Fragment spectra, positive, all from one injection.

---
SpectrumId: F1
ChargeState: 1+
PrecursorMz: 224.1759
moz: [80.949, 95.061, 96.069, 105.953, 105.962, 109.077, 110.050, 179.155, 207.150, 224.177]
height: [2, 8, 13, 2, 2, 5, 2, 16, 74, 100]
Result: Ion formula C12H22N3O+; adduct and structure open. Observed at 762 s. Collision energy 40.
Assigned peaks: 224.177: precursor | 207.150: C12H19N2O+ (loss of NH3) | 179.155: C11H19N2+ (loss of CH3NO) | 109.077: C6H9N2+ | 95.061: C5H7N2+

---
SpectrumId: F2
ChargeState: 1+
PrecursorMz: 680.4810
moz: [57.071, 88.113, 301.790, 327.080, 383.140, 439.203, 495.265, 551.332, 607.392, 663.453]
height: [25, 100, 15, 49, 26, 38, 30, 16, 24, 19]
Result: Ion formula C42H67NO4P+; adduct and structure open. Another ion of the same compound would help confirm this. Observed at 762 s. Collision energy 40.
Assigned peaks: 551.332: C34H48O4P+ | 327.080: C18H16O4P+ | 57.071: C4H9+

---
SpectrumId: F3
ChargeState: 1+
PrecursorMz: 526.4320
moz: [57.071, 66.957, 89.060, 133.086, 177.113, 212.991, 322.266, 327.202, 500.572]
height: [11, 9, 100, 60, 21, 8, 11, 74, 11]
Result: Ion C27H60NO8+, likely [M+NH4]+ of C27H56O8; structure open. Likely class: Organooxygen compounds. Observed at 763 s. Collision energy 40.
Candidates for C27H56O8 [M+NH4]+, with the chance of each: CCCCCCCCCCCCCOCCOCCOCCOCCOCCOCCOCCO: 0.19 | CCCCCCCCCCCC(C)OCCOCCOCCOCCOCCOCCOCCO (in silico): 0.10 | not listed: 0.71
Assigned peaks: 57.071: C4H9+

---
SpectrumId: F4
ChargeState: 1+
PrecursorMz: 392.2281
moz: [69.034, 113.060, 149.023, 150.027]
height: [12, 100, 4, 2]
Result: Ion C18H34NO8+, likely [M+NH4]+ of C18H30O8; structure open. Observed at 763 s. Collision energy 40.
Candidates for C18H30O8 [M+NH4]+, with the chance of each: C=C(C)C(=O)OCCOCCOCCOCCOCCOC(=O)C(=C)C: 0.53 | not listed: 0.47
Assigned peaks: 149.023: C8H5O3+ | 113.060: C6H9O2+ | 69.034: C4H5O+

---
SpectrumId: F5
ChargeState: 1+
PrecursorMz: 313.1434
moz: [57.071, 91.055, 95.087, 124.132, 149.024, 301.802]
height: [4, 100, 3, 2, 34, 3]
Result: Benzyl butyl phthalate, CCCCOC(=O)c1ccccc1C(=O)OCc1ccccc1 or a close isomer (C19H20O4, [M+H]+). Likely class: Benzene and substituted derivatives. Observed at 763 s. Collision energy 40.
Candidates for C19H20O4 [M+H]+, with the chance of each: Benzyl butyl phthalate, CCCCOC(=O)c1ccccc1C(=O)OCc1ccccc1: 0.47 | not listed: 0.53
Assigned peaks: 149.024: C8H5O3+ | 91.055: C7H7+

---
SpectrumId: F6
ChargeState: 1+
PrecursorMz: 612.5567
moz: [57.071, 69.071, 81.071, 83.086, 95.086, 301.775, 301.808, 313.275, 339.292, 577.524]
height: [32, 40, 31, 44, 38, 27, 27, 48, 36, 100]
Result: Lipid: DG 16:0_18:1 (C37H70O5, [M+NH4]+). Observed at 764 s. Collision energy 40.
Assigned peaks: 577.524: C37H69O4+ (loss of H2O + NH3) | 339.292: C21H39O3+ | 313.275: C19H37O3+ | 95.086: C7H11+ | 83.086: C6H11+ | 81.071: C6H9+ | 69.071: C5H9+ | 57.071: C4H9+

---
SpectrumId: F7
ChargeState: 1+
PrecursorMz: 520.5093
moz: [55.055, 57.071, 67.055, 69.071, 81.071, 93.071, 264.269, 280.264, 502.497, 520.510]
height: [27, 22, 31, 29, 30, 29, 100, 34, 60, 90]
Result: Level 3: Cer 18:1;O2/16:0 | C34H67NO3 | [M+H-H2O]+. Observed at 765 s. Collision energy 40.
Assigned peaks: 520.510: precursor | 280.264: C18H34NO+ | 93.071: C7H9+ | 81.071: C6H9+ | 69.071: C5H9+ | 67.055: C5H7+ | 57.071: C4H9+ | 55.055: C4H7+

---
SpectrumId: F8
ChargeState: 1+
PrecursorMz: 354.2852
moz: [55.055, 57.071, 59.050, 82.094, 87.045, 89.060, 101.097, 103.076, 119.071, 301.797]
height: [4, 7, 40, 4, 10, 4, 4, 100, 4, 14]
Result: Ion C17H40NO6+, likely [M+NH4]+ of C17H36O6; structure open. Likely class: Organooxygen compounds. Observed at 765 s. Collision energy 40.
Candidates for C17H36O6 [M+NH4]+, with the chance of each: CCCCOCCOCCOCOCCOCCOCCCC: 0.24 | not listed: 0.76
Assigned peaks: 103.076: C5H11O2+ | 101.097: C6H13O+ | 89.060: C4H9O2+ | 87.045: C4H7O2+ | 59.050: C3H7O+ | 57.071: C4H9+ | 55.055: C4H7+

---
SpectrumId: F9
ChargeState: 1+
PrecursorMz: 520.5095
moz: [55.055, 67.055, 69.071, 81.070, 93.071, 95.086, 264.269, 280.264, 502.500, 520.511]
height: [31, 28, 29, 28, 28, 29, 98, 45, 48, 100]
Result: Head-group and chain ions give ceramide: Cer 18:1;O2/16:0, C34H67NO3, [M+H-H2O]+. Observed at 769 s. Collision energy 40.
Assigned peaks: 520.511: precursor | 502.500: C34H64NO+ (loss of H2O) | 95.086: C7H11+ | 93.071: C7H9+ | 81.070: C6H9+ | 69.071: C5H9+ | 67.055: C5H7+ | 55.055: C4H7+

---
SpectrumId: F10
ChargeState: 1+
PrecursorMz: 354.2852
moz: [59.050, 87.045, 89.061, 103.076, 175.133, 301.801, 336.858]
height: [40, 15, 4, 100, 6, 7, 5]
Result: Ion C17H40NO6+, likely [M+NH4]+ of C17H36O6; structure open. Likely class: Organooxygen compounds. Observed at 769 s. Collision energy 40.
Candidates for C17H36O6 [M+NH4]+, with the chance of each: CCCCOCCOCCOCOCCOCCOCCCC: 0.24 | not listed: 0.76
Assigned peaks: 175.133: C9H19O3+ | 103.076: C5H11O2+ | 89.061: C4H9O2+ | 87.045: C4H7O2+ | 59.050: C3H7O+

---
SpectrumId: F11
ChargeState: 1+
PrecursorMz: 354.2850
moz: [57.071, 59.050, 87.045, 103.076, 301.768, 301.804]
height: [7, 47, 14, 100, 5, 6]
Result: Ion C17H40NO6+, likely [M+NH4]+ of C17H36O6; structure open. Likely class: Organooxygen compounds. Observed at 773 s. Collision energy 40.
Candidates for C17H36O6 [M+NH4]+, with the chance of each: CCCCOCCOCCOCOCCOCCOCCCC: 0.24 | not listed: 0.76
Assigned peaks: 103.076: C5H11O2+ | 87.045: C4H7O2+ | 59.050: C3H7O+ | 57.071: C4H9+

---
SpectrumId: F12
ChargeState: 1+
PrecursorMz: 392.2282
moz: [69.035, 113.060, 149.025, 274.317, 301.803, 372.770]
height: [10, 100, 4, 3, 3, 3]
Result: Ion C18H34NO8+, likely [M+NH4]+ of C18H30O8; structure open. Observed at 775 s. Collision energy 40.
Candidates for C18H30O8 [M+NH4]+, with the chance of each: C=C(C)C(=O)OCCOCCOCCOCCOCCOC(=O)C(=C)C: 0.53 | not listed: 0.47
Assigned peaks: 113.060: C6H9O2+ | 69.035: C4H5O+

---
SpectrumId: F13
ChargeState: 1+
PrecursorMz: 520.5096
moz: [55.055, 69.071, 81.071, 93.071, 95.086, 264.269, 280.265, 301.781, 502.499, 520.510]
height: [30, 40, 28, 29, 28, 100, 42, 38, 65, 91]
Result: Lipid: Cer 18:1;O2/16:0 (C34H67NO3, [M+H-H2O]+). Observed at 777 s. Collision energy 40.
Assigned peaks: 520.510: precursor | 280.265: C18H34NO+ | 95.086: C7H11+ | 93.071: C7H9+ | 81.071: C6H9+ | 69.071: C5H9+ | 55.055: C4H7+

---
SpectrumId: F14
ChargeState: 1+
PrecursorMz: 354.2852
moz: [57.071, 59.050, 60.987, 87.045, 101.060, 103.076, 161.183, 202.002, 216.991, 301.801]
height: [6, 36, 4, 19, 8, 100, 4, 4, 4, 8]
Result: Ion C17H40NO6+, likely [M+NH4]+ of C17H36O6; structure open. Likely class: Organooxygen compounds. Observed at 777 s. Collision energy 40.
Candidates for C17H36O6 [M+NH4]+, with the chance of each: CCCCOCCOCCOCOCCOCCOCCCC: 0.24 | not listed: 0.76
Assigned peaks: 103.076: C5H11O2+ | 101.060: C5H9O2+ | 87.045: C4H7O2+ | 59.050: C3H7O+ | 57.071: C4H9+

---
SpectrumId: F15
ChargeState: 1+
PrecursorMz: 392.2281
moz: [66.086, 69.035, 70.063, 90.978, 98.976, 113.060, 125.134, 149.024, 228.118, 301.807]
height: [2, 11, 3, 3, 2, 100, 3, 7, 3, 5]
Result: Ion C18H34NO8+, likely [M+NH4]+ of C18H30O8; structure open. Observed at 780 s. Collision energy 40.
Candidates for C18H30O8 [M+NH4]+, with the chance of each: C=C(C)C(=O)OCCOCCOCCOCCOCCOC(=O)C(=C)C: 0.53 | not listed: 0.47
Assigned peaks: 149.024: C8H5O3+ | 113.060: C6H9O2+ | 69.035: C4H5O+

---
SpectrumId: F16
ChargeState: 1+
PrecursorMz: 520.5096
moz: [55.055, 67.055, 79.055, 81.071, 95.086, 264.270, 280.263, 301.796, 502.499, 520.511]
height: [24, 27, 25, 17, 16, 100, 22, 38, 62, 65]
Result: Fragments are those of a ceramide. Mass fits Cer 18:1;O2/16:0, C34H67NO3, as [M+H-H2O]+. Double-bond positions are not determined. Observed at 781 s. Collision energy 40.
Assigned peaks: 520.511: precursor | 264.270: C18H34N+ | 95.086: C7H11+ | 81.071: C6H9+ | 79.055: C6H7+ | 67.055: C5H7+ | 55.055: C4H7+

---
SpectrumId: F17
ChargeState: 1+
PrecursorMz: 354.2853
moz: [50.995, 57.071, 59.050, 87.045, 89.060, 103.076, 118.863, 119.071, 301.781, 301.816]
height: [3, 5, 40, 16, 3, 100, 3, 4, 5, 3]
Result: Ion C17H40NO6+, likely [M+NH4]+ of C17H36O6; structure open. Likely class: Organooxygen compounds. Observed at 782 s. Collision energy 40.
Candidates for C17H36O6 [M+NH4]+, with the chance of each: CCCCOCCOCCOCOCCOCCOCCCC: 0.24 | not listed: 0.76
Assigned peaks: 119.071: C5H11O3+ | 103.076: C5H11O2+ | 87.045: C4H7O2+ | 59.050: C3H7O+ | 57.071: C4H9+

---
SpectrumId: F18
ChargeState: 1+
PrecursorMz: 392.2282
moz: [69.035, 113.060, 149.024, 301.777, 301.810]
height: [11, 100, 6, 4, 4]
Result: Ion C18H34NO8+, likely [M+NH4]+ of C18H30O8; structure open. Observed at 784 s. Collision energy 40.
Candidates for C18H30O8 [M+NH4]+, with the chance of each: C=C(C)C(=O)OCCOCCOCCOCCOCCOC(=O)C(=C)C: 0.53 | not listed: 0.47
Assigned peaks: 149.024: C8H5O3+ | 113.060: C6H9O2+ | 69.035: C4H5O+

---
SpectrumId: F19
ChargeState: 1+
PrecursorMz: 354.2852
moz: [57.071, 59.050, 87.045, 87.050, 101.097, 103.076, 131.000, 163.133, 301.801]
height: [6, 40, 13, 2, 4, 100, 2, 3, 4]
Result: Ion C17H40NO6+, likely [M+NH4]+ of C17H36O6; structure open. Likely class: Organooxygen compounds. Observed at 786 s. Collision energy 40.
Candidates for C17H36O6 [M+NH4]+, with the chance of each: CCCCOCCOCCOCOCCOCCOCCCC: 0.25 | not listed: 0.75
Assigned peaks: 103.076: C5H11O2+ | 87.045: C4H7O2+ | 59.050: C3H7O+ | 57.071: C4H9+

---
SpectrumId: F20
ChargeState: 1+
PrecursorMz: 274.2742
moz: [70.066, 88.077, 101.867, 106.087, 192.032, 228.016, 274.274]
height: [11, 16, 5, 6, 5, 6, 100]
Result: Ion formula C16H36NO2+; adduct and structure open. Observed at 788 s. Collision energy 40.
Candidates, with the chance of each: Palmitic acid, CCCCCCCCCCCCCCCC(=O)O as [M+NH4]+: 0.30 | Lauryldiethanolamine, CCCCCCCCCCCCN(CCO)CCO as [M+H]+: 0.22 | not listed: 0.48
Assigned peaks: 274.274: precursor | 106.087: C4H12NO2+ | 88.077: C4H10NO+ | 70.066: C4H8N+

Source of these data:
Acquired on: Thermo Q Exactive HF hybrid Orbitrap
Run type: blank
Project: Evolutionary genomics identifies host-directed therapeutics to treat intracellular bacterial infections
